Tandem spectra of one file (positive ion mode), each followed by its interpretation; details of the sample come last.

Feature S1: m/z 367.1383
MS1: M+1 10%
**VS [50-100%]** 184.0733 [C5H15NO4P+] / 212.0948
**M [5-20%]** 104.1073 [C5H14NO+]
**W [0-5%]** 206.0550 / 86.0969 [C5H12N+]
Interpretation: Ion formula C10H29N2O8P2+; adduct and structure open. This ion alone may not settle the call. Confidence 0.96. Retention 8.3 min. Collision energy 35.

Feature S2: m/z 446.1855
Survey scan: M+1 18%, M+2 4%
**VS [50-100%]** 146.0811 [C6H12NO3+] / 266.1231 [C10H20NO7+] / 248.1127 [C10H18NO6+]
**S [20-50%]** 230.1021 [C10H16NO5+] / 188.0917 [C8H14NO4+] / 200.0916 [C9H14NO4+] / 104.0709 [C4H10NO2+] / 91.0394 [C3H7O3+]
**M [5-20%]** 85.0289 [C4H5O2+] / 170.0810 [C8H12NO3+] / 128.0706 [C6H10NO2+] / 97.0288 [C5H5O2+] / 428.1764 [C16H30NO12+ (loss of H2O)] / 122.0813 [C4H12NO3+] / 212.0916 [C10H14NO4+] / 127.0391 [C6H7O3+] / 103.0393 [C4H7O3+] / 218.1022 [C9H16NO5+] / 61.0292 [C2H5O2+] / 145.0494 [C6H9O4+] / 134.0812 [C5H12NO3+] / 158.0809 [C7H12NO3+] / 73.0290 [C3H5O2+]
**W [0-5%]** 98.0605 [C5H8NO+]
Interpretation: Ion C16H32NO13+, likely [M+H]+ of C16H31NO13; structure open. Likely class: Organooxygen compounds. Confidence 0.99. Retention 7.7 min. Collision energy 35.

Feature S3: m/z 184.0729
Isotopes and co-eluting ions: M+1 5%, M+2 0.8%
**VS [50-100%]** 184.0732 [C5H15NO4P+ precursor]
**S [20-50%]** 86.0969 [C5H12N+ (loss of H3PO4)] / 124.9998 [C2H6O4P+ (loss of C3H9N)]
**W [0-5%]** 60.0815 [C3H10N+] / 98.9844 [H4O4P+ (loss of C5H11N)]
Interpretation: Ion formula C5H15NO4P+; adduct and structure open. Confidence 1.00. Retention 7.8 min. Collision energy 35.

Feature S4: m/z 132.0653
**VS [50-100%]** 90.0554 [C3H8NO2+ (loss of C2H2O)]
**S [20-50%]** 86.0516
**M [5-20%]** 86.0968 / 85.0482 / 86.0604 [C4H8NO+ (loss of CH2O2)]
**W [0-5%]** 87.0557
Interpretation: Ion C5H10NO3+, likely [M+H]+ of C5H9NO3; structure open. Likely class: Carboxylic acids and derivatives. Confidence 1.00. Retention 8.2 min. Collision energy 35.
Structure candidates for C5H9NO3 [M+H]+, most likely first: N-acetylalanine, CC(=O)NC(C)C(=O)O 39% | something else 61%

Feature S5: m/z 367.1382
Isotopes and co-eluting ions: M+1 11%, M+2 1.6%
**VS [50-100%]** 184.0732 [C5H15NO4P+]
**M [5-20%]** 104.1073 [C5H14NO+]
Interpretation: Ion formula C10H29N2O8P2+; adduct and structure open. This ion alone may not settle the call. Confidence 0.98. Retention 7.9 min. Collision energy 35.

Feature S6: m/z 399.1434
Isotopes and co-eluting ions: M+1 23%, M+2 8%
**VS [50-100%]** 250.0931 [C10H12N5O3+] / 136.0617 [C5H6N5+ protonated adenine] / 97.0287 [C5H5O2+]
**S [20-50%]** 102.0552 [C4H8NO2+] / 184.0732
**W [0-5%]** 74.0607 [C3H8NO+] / 298.0952 / 145.0315 [C6H9O2S+]
Interpretation: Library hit: S-adenosyl-L-methionine; C15H22N6O5S; [M+H]+; C[S+](CCC(N)C(=O)[O-])CC1OC(n2cnc3c(N)ncnc32)C(O)C1O. Compound class: Nucleosides, nucleotides, and analogues > 5-deoxyribonucleosides. Retention 8.1 min. Collision energy 35.

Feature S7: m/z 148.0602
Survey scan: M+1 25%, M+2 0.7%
**VS [50-100%]** 84.0449 [C4H6NO+ (loss of CH2O2 + H2O)]
**S [20-50%]** 102.0553 [C4H8NO2+ (loss of CH2O2)] / 130.0498 [C5H8NO3+ (loss of H2O)]
**M [5-20%]** 148.0602 [C5H10NO4+ precursor]
Interpretation: glutamic acid, C5H9NO4, [M+H]+, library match (level 2). SMILES NC(CCC(=O)O)C(=O)O. Compound class: Carboxylic acids and derivatives. Retention 8.3 min. Collision energy 35.

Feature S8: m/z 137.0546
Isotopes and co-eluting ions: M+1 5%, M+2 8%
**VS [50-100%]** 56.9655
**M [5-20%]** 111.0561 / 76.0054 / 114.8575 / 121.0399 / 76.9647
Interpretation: Unassigned. Retention 8.3 min. Collision energy 35.

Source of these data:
Species: Mus musculus
Instrument: Thermo Q Exactive Orbitrap
Preparation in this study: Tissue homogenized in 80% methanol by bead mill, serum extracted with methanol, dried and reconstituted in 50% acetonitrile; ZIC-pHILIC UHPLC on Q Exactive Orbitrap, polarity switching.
Sample metadata: genotype: Akita diabetic dam; treatment: 13C-glucose infusion of dam for 3 hours; health: diabetic pregnancy (hyperglycemic); time: embryonic day 10; material: fetal heart
Project: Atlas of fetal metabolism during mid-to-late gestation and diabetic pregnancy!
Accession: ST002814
